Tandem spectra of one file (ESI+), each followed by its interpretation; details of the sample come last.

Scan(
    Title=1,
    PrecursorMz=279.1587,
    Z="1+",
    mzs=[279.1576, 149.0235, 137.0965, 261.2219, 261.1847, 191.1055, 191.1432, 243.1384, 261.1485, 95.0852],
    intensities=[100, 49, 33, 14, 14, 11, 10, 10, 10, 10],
    annotation=["C16H23O4+ (precursor)", "C8H5O3+", "C9H13O+", "", "", "", "C13H19O+ (C3H4O3 lost)", "C16H19O2+ (2 H2O lost)", "C16H21O3+ (H2O lost)", "C7H11+"]
)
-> Ion C16H23O4+, likely [M+H]+ of C16H22O4; structure open. Likely class: Benzene and substituted derivatives. Elutes at 3.3 min.
Chance of each structure for C16H22O4 [M+H]+: Dibutyl phthalate, CCCCOC(=O)c1ccccc1C(=O)OCCCC (0.12); something else (0.88)

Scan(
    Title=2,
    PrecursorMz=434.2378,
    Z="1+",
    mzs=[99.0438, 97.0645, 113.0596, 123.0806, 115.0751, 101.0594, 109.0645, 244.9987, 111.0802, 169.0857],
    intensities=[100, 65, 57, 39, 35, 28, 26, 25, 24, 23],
    annotation=["C5H7O2+", "C6H9O+", "C6H9O2+", "C8H11O+", "C6H11O2+", "C5H9O2+", "C7H9O+", "", "C7H11O+", "C9H13O3+"]
)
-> Best ion formula, uncertain: C20H36NO9+. Elutes at 4.2 min.

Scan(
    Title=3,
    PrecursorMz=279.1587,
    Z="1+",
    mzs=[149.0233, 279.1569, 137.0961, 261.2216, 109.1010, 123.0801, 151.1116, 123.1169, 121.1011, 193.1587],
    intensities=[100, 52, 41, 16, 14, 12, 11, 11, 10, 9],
    annotation=["C8H5O3+", "C16H23O4+ (precursor)", "C9H13O+", "", "C8H13+", "C8H11O+", "C10H15O+", "C9H15+", "C9H13+", "C13H21O+ (C3H2O3 lost)"]
)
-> Composition C16H23O4+; not identified further. Likely class: Benzene and substituted derivatives. Elutes at 5.7 min.

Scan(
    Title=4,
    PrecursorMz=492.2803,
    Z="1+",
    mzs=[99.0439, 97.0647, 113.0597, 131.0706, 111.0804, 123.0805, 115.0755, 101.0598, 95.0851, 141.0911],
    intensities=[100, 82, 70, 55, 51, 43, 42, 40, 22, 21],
    annotation=["C5H7O2+", "C6H9O+", "C6H9O2+", "C6H11O3+", "C7H11O+", "C8H11O+", "C6H11O2+", "C5H9O2+", "C7H11+", "C8H13O2+"]
)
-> Composition C23H42NO10+; not identified further. Elutes at 4.8 min.

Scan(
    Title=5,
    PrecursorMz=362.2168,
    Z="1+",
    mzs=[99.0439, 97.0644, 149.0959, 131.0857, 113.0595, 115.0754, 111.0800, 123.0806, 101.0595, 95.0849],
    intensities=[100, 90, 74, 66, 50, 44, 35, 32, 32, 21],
    annotation=["C5H7O2+", "C6H9O+", "C10H13O+", "C10H11+", "C6H9O2+", "C6H11O2+", "C7H11O+", "C8H11O+", "C5H9O2+", "C7H11+"]
)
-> Composition C17H32NO7+; not identified further. Elutes at 6.4 min.
Chance of each structure for C17H28O7 [M+NH4]+: [6-oxo-6-(2-prop-2-enoyloxyethoxy)hexyl] 6-hydroxyhexanoate, C=CC(=O)OCCOC(=O)CCCCCOC(=O)CCCCCO (0.11); C=CC(=O)OCCCOC(C1COC(C)(C)O1)C1COC(C)(C)O1 (0.04); something else (0.85)

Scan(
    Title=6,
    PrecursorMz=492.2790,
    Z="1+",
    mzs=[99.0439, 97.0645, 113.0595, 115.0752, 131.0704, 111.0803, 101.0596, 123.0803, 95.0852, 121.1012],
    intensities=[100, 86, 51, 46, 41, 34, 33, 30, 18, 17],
    annotation=["C5H7O2+", "C6H9O+", "C6H9O2+", "C6H11O2+", "C6H11O3+", "C7H11O+", "C5H9O2+", "C8H11O+", "C7H11+", "C9H13+"]
)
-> Composition C23H42NO10+; not identified further. Elutes at 4.0 min.

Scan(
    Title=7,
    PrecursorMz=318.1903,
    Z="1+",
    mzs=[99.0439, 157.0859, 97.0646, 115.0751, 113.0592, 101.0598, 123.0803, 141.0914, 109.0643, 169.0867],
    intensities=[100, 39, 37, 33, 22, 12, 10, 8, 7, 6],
    annotation=["C5H7O2+", "C8H13O3+", "C6H9O+", "C6H11O2+", "C6H9O2+", "C5H9O2+", "C8H11O+", "C8H13O2+", "C7H9O+", "C9H13O3+"]
)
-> Ion C15H28NO6+, likely [M+NH4]+ of C15H24O6; structure open. Elutes at 3.9 min.
Chance of each structure for C15H24O6 [M+NH4]+: CC=COC1C(C2COC(C)(C)O2)OC2OC(C)(C)OC21 (0.11); something else (0.89)

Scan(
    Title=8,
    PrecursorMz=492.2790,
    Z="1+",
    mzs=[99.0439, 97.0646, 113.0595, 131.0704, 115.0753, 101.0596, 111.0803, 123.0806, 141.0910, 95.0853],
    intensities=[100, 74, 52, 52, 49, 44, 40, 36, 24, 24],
    annotation=["C5H7O2+", "C6H9O+", "C6H9O2+", "C6H11O3+", "C6H11O2+", "C5H9O2+", "C7H11O+", "C8H11O+", "C8H13O2+", "C7H11+"]
)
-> Composition C23H42NO10+; not identified further. Elutes at 5.2 min.

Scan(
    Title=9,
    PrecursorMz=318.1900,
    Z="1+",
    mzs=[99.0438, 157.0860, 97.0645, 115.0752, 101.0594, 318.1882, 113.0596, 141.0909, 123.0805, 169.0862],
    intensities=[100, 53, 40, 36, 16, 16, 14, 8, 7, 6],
    annotation=["C5H7O2+", "C8H13O3+", "C6H9O+", "C6H11O2+", "C5H9O2+", "C15H28NO6+ (precursor)", "C6H9O2+", "C8H13O2+", "C8H11O+", "C9H13O3+"]
)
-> Ion C15H28NO6+, likely [M+NH4]+ of C15H24O6; structure open. Elutes at 5.7 min.

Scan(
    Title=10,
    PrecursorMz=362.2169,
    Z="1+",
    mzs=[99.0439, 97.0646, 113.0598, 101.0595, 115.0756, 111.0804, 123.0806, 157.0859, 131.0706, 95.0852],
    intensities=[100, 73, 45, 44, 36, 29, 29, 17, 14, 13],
    annotation=["C5H7O2+", "C6H9O+", "C6H9O2+", "C5H9O2+", "C6H11O2+", "C7H11O+", "C8H11O+", "C8H13O3+", "C6H11O3+", "C7H11+"]
)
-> Ion C17H32NO7+, likely [M+NH4]+ of C17H28O7; structure open. Elutes at 2.3 min.

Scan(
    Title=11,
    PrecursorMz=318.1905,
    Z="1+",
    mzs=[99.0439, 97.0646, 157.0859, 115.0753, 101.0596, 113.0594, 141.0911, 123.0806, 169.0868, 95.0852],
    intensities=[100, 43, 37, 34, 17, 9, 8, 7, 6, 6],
    annotation=["C5H7O2+", "C6H9O+", "C8H13O3+", "C6H11O2+", "C5H9O2+", "C6H9O2+", "C8H13O2+", "C8H11O+", "C9H13O3+", "C7H11+"]
)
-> Ion C15H28NO6+, likely [M+NH4]+ of C15H24O6; structure open. Elutes at 3.4 min.

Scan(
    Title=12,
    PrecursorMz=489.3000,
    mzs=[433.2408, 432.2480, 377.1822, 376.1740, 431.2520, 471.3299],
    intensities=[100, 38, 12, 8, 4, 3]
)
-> Unknown. Elutes at 6.0 min.

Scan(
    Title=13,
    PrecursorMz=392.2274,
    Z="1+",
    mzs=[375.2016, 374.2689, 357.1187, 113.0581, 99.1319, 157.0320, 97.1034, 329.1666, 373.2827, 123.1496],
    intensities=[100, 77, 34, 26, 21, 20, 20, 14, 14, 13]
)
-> Unknown. Elutes at 2.3 min.

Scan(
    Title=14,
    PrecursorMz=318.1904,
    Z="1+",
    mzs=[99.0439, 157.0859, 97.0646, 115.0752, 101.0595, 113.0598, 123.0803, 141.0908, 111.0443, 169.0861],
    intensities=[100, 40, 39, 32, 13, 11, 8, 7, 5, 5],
    annotation=["C5H7O2+", "C8H13O3+", "C6H9O+", "C6H11O2+", "C5H9O2+", "C6H9O2+", "C8H11O+", "C8H13O2+", "C6H7O2+", "C9H13O3+"]
)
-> Ion C15H28NO6+, likely [M+NH4]+ of C15H24O6; structure open. Elutes at 1.7 min.

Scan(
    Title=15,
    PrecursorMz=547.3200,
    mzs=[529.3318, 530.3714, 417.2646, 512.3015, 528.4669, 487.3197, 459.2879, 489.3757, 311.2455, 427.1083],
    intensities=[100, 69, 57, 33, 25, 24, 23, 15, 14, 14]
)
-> Unassigned. Elutes at 2.3 min.

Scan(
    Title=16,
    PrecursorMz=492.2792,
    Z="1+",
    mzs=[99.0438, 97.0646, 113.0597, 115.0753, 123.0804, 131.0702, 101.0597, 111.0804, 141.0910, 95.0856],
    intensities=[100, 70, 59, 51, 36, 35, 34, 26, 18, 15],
    annotation=["C5H7O2+", "C6H9O+", "C6H9O2+", "C6H11O2+", "C8H11O+", "C6H11O3+", "C5H9O2+", "C7H11O+", "C8H13O2+", "C7H11+"]
)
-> Composition C23H42NO10+; not identified further. Elutes at 4.5 min.

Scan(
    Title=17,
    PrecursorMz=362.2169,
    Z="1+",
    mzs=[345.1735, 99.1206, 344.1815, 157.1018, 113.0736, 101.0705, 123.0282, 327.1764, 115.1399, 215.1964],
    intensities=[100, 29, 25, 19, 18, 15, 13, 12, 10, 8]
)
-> Not annotated. Elutes at 1.5 min.

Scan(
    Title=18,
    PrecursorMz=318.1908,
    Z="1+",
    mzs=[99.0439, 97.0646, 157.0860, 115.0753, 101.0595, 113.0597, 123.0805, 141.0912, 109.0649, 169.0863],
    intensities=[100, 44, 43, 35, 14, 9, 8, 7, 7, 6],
    annotation=["C5H7O2+", "C6H9O+", "C8H13O3+", "C6H11O2+", "C5H9O2+", "C6H9O2+", "C8H11O+", "C8H13O2+", "C7H9O+", "C9H13O3+"]
)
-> Ion C15H28NO6+, likely [M+NH4]+ of C15H24O6; structure open. Elutes at 2.9 min.

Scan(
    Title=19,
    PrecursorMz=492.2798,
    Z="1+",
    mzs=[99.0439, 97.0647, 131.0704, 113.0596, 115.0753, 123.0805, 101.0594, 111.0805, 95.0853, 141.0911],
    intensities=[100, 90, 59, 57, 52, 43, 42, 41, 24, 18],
    annotation=["C5H7O2+", "C6H9O+", "C6H11O3+", "C6H9O2+", "C6H11O2+", "C8H11O+", "C5H9O2+", "C7H11O+", "C7H11+", "C8H13O2+"]
)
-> Composition C23H42NO10+; not identified further. Elutes at 5.0 min.

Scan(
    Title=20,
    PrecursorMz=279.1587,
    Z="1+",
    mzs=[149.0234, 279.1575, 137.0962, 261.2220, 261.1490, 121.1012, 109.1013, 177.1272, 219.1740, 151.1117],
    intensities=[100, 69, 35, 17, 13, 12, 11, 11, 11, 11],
    annotation=["C8H5O3+", "C16H23O4+ (precursor)", "C9H13O+", "", "C16H21O3+ (H2O lost)", "C9H13+", "C8H13+", "C12H17O+", "", "C10H15O+"]
)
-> Ion C16H23O4+, likely [M+H]+ of C16H22O4; structure open. Likely class: Benzene and substituted derivatives. Elutes at 5.1 min.
Chance of each structure for C16H22O4 [M+H]+: Dibutyl phthalate, CCCCOC(=O)c1ccccc1C(=O)OCCCC (0.30); Diisobutyl phthalate, CC(C)COC(=O)c1ccccc1C(=O)OCC(C)C (0.07); MEHP, CCCCC(CC)COC(=O)c1ccccc1C(=O)O (0.06); Octyl hydrogen phthalate, CCCCCCCCOC(=O)c1ccccc1C(=O)O (0.05); something else (0.52)

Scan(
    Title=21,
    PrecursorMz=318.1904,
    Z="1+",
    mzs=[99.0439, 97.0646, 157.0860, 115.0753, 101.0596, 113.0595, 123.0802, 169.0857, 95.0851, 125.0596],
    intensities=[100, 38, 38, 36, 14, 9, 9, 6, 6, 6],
    annotation=["C5H7O2+", "C6H9O+", "C8H13O3+", "C6H11O2+", "C5H9O2+", "C6H9O2+", "C8H11O+", "C9H13O3+", "C7H11+", "C7H9O2+"]
)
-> Ion C15H28NO6+, likely [M+NH4]+ of C15H24O6; structure open. Elutes at 1.5 min.

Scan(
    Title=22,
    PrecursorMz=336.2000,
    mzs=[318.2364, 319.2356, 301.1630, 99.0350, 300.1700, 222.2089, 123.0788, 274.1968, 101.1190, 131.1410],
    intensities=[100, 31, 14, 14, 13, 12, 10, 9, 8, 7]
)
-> Unknown. Elutes at 2.1 min.

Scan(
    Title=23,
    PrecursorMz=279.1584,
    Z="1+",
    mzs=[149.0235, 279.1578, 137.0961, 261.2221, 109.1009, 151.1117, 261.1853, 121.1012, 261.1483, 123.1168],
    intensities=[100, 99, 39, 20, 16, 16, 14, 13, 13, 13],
    annotation=["C8H5O3+", "C16H23O4+ (precursor)", "C9H13O+", "", "C8H13+", "C10H15O+", "", "C9H13+", "C16H21O3+ (H2O lost)", "C9H15+"]
)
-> Ion C16H23O4+, likely [M+H]+ of C16H22O4; structure open. Likely class: Benzene and substituted derivatives. Elutes at 4.6 min.
Chance of each structure for C16H22O4 [M+H]+: Dibutyl phthalate, CCCCOC(=O)c1ccccc1C(=O)OCCCC (0.30); Diisobutyl phthalate, CC(C)COC(=O)c1ccccc1C(=O)OCC(C)C (0.07); MEHP, CCCCC(CC)COC(=O)c1ccccc1C(=O)O (0.06); Octyl hydrogen phthalate, CCCCCCCCOC(=O)c1ccccc1C(=O)O (0.05); something else (0.52)

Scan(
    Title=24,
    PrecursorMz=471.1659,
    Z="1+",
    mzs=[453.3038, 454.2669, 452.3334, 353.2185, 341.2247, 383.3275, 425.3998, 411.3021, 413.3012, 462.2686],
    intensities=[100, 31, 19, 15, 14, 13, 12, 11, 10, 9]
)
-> No annotation. Elutes at 6.5 min.

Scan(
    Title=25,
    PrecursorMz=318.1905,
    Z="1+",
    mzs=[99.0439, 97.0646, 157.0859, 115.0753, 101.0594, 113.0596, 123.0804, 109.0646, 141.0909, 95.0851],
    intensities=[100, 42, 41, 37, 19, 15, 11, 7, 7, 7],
    annotation=["C5H7O2+", "C6H9O+", "C8H13O3+", "C6H11O2+", "C5H9O2+", "C6H9O2+", "C8H11O+", "C7H9O+", "C8H13O2+", "C7H11+"]
)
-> Composition C15H28NO6+; not identified further. Elutes at 4.4 min.

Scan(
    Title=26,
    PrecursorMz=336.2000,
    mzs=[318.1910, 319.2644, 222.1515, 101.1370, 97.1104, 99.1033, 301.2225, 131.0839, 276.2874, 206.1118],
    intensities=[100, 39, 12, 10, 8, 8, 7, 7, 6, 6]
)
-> Unknown. Elutes at 4.4 min.

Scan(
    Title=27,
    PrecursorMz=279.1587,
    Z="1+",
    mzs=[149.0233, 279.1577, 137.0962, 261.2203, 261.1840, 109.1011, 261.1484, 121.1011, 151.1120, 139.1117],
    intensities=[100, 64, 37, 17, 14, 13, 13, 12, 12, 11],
    annotation=["C8H5O3+", "C16H23O4+ (precursor)", "C9H13O+", "", "", "C8H13+", "C16H21O3+ (H2O lost)", "C9H13+", "C10H15O+", "C9H15O+"]
)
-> Ion C16H23O4+, likely [M+H]+ of C16H22O4; structure open. Likely class: Benzene and substituted derivatives. Elutes at 5.5 min.
Chance of each structure for C16H22O4 [M+H]+: Dibutyl phthalate, CCCCOC(=O)c1ccccc1C(=O)OCCCC (0.30); Diisobutyl phthalate, CC(C)COC(=O)c1ccccc1C(=O)OCC(C)C (0.07); MEHP, CCCCC(CC)COC(=O)c1ccccc1C(=O)O (0.06); Octyl hydrogen phthalate, CCCCCCCCOC(=O)c1ccccc1C(=O)O (0.05); something else (0.52)

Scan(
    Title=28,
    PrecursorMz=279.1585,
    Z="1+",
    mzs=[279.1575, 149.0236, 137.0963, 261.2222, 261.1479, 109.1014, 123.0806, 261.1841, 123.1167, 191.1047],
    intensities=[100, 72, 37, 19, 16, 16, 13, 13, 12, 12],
    annotation=["C16H23O4+ (precursor)", "C8H5O3+", "C9H13O+", "", "C16H21O3+ (H2O lost)", "C8H13+", "C8H11O+", "", "C9H15+", ""]
)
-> Composition C16H23O4+; not identified further. Likely class: Benzene and substituted derivatives. Elutes at 4.2 min.

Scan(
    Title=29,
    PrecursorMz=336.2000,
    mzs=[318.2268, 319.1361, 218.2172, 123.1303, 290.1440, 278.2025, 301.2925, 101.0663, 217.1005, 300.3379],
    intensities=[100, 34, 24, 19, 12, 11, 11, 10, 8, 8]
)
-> No annotation. Elutes at 2.3 min.

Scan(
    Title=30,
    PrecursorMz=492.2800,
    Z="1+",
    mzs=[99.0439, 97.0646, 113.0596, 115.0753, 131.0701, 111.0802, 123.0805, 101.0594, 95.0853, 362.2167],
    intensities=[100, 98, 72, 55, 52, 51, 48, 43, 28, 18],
    annotation=["C5H7O2+", "C6H9O+", "C6H9O2+", "C6H11O2+", "C6H11O3+", "C7H11O+", "C8H11O+", "C5H9O2+", "C7H11+", "C17H32NO7+"]
)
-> Composition C23H42NO10+; not identified further. Elutes at 6.8 min.

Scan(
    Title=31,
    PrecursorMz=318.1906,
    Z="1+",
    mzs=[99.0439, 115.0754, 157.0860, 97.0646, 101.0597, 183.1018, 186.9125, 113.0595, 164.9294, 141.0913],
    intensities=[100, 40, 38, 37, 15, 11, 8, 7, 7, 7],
    annotation=["C5H7O2+", "C6H11O2+", "C8H13O3+", "C6H9O+", "C5H9O2+", "C10H15O3+", "", "C6H9O2+", "", "C8H13O2+"]
)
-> Ion C15H28NO6+, likely [M+NH4]+ of C15H24O6; structure open. Elutes at 2.8 min.

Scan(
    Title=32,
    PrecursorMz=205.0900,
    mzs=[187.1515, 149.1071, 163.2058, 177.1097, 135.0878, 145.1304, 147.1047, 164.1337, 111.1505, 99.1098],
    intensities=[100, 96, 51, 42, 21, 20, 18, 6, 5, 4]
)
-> No confident match or formula. Elutes at 5.0 min.

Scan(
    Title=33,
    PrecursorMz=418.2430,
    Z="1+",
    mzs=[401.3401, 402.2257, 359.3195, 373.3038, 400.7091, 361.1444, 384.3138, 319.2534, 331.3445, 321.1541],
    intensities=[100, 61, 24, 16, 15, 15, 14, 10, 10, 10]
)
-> No annotation. Elutes at 1.7 min.

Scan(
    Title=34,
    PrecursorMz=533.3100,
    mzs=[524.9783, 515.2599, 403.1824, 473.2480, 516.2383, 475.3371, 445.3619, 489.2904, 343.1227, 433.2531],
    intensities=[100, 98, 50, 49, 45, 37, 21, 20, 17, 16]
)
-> No confident match or formula. Elutes at 2.7 min.

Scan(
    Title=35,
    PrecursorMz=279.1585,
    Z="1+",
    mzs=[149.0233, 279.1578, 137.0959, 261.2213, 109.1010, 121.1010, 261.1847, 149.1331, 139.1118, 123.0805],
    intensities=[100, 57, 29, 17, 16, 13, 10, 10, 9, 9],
    annotation=["C8H5O3+", "C16H23O4+ (precursor)", "C9H13O+", "", "C8H13+", "C9H13+", "", "C11H17+", "C9H15O+", "C8H11O+"]
)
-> Ion C16H23O4+, likely [M+H]+ of C16H22O4; structure open. Likely class: Benzene and substituted derivatives. Elutes at 6.0 min.
Chance of each structure for C16H22O4 [M+H]+: Dibutyl phthalate, CCCCOC(=O)c1ccccc1C(=O)OCCCC (0.30); Diisobutyl phthalate, CC(C)COC(=O)c1ccccc1C(=O)OCC(C)C (0.07); MEHP, CCCCC(CC)COC(=O)c1ccccc1C(=O)O (0.06); Octyl hydrogen phthalate, CCCCCCCCOC(=O)c1ccccc1C(=O)O (0.05); something else (0.52)

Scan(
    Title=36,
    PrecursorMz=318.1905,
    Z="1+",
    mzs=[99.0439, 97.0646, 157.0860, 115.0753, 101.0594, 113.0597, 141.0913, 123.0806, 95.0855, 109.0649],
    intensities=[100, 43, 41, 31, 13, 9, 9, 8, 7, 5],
    annotation=["C5H7O2+", "C6H9O+", "C8H13O3+", "C6H11O2+", "C5H9O2+", "C6H9O2+", "C8H13O2+", "C8H11O+", "C7H11+", "C7H9O+"]
)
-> Composition C15H28NO6+; not identified further. Elutes at 4.2 min.

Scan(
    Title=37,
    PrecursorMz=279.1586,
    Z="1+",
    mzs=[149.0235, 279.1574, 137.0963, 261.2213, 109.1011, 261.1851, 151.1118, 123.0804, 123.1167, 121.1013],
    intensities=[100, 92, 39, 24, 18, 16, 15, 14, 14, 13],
    annotation=["C8H5O3+", "C16H23O4+ (precursor)", "C9H13O+", "", "C8H13+", "", "C10H15O+", "C8H11O+", "C9H15+", "C9H13+"]
)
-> Composition C16H23O4+; not identified further. Likely class: Benzene and substituted derivatives. Elutes at 4.9 min.

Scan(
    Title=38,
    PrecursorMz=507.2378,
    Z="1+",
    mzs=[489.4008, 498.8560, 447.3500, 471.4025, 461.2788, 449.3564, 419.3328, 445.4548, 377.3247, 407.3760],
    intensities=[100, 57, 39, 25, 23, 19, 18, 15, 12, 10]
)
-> Unassigned. Elutes at 6.6 min.

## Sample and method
Sample origin: Homo sapiens
Instrument: LTQ Orbitrap Velos
Extract: chloroform/methanol lipid phase (MPLEx)
Method: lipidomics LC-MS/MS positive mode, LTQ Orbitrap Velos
Material: hepatocarcinoma cell line cells
Treatment: mock infection (no virus)
Time: 72 h
Title: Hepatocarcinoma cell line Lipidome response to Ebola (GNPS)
